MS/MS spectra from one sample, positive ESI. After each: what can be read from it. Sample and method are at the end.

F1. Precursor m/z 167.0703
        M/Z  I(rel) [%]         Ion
    67.0549        12.3     C5H7+
    69.0705         9.2 C5H9+ (loss of C4H2O3)
    79.0548         8.5 C6H7+ (loss of C3H4O3)
    81.0704        31.4 C6H9+ (loss of C3H2O3)
    84.9602        23.2
    93.0340        28.1 C6H5O+ (loss of C3H6O2)
    93.0703        10.1 C7H9+ (loss of C2H2O3)
    95.0860         9.8 C7H11+ (loss of C2O3)
   107.0859        17.9
   109.0652        13.5 C7H9O+ (loss of C2H2O2)
   109.1015        10.0
   111.0443        83.0 C6H7O2+ (loss of C3H4O)
   116.9665         8.7
   121.1014        11.0
   124.0520        18.7  C7H8O2+•
   139.0753       100.0 C8H11O2+ (loss of CO)
   140.0789         9.7
   167.0702        18.9 C9H11O3+ precursor
Annotation: Ion C9H11O3+, likely [M+H]+ of C9H10O3; structure open. Confidence 1.00. Observed at 3.2 min.
Possible structures for C9H10O3 [M+H]+ (probability): 45% 3,4-Dimethoxybenzaldehyde, COc1ccc(C=O)cc1OC; 11% 3-Ethoxy-4-hydroxybenzaldehyde, CCOc1cc(C=O)ccc1O; 44% other

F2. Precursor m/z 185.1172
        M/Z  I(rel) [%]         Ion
    55.0549        25.4     C4H7+
    55.9351        17.3
    57.0706        51.7     C4H9+
    67.0549        59.6     C5H7+
    69.0705        29.5     C5H9+
    71.0498        16.8    C4H7O+
    81.0704       100.0     C6H9+
    85.0653        72.7    C5H9O+
    91.0547        17.5 C7H7+ (loss of C3H10O3)
    93.0703        26.4 C7H9+ (loss of C3H8O3)
   107.0860        20.7 C8H11+ (loss of C2H6O3)
   109.1016        20.0 C8H13+ (loss of C2H4O3)
   121.1013        24.7 C9H13+ (loss of CH2O2 + H2O)
   122.1048        20.7
   123.1172        28.4 C9H15+ (loss of CH2O3)
   125.0962        25.6 C8H13O+ (loss of C2H4O2)
   133.1013        26.2
   185.1165        20.8 C10H17O3+ precursor
Annotation: Ion formula C10H17O3+; adduct and structure open. Confidence 0.94. Observed at 3.1 min.

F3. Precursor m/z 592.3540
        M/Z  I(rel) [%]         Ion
    73.0290       100.0   C3H5O2+
    87.0446         6.3   C4H7O2+
    89.0602        62.5   C4H9O2+
   133.0860        22.3  C6H13O3+
   177.1119         4.7  C8H17O4+
Annotation: Ion C25H54NO14+, likely [M+NH4]+ of C25H50O14; structure open. Likely class: Carboxylic acids and derivatives. Confidence 0.98. Observed at 3.2 min.
Possible structures for C25H50O14 [M+NH4]+ (probability): 19% O=COCCOCCOCCOCCOCCOCCOCCOCCOCCOCCOCCOCCO (in silico); 5% COC(=O)COCCOCCOCCOCCOCCOCCOCCOCCOCCOCCOCCO; 4% O=C(O)CCOCCOCCOCCOCCOCCOCCOCCOCCOCCOCCOCCO; 72% other

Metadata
Source given for the study: environmental samples
Instrument: Q Exactive HF
Preparation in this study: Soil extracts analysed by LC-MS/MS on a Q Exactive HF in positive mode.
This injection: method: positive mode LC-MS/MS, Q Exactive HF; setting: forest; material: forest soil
Data set: Tuebingen Forest Soil Meta-Metabolome
Tags: Soil, Meta-Metabolome
Repository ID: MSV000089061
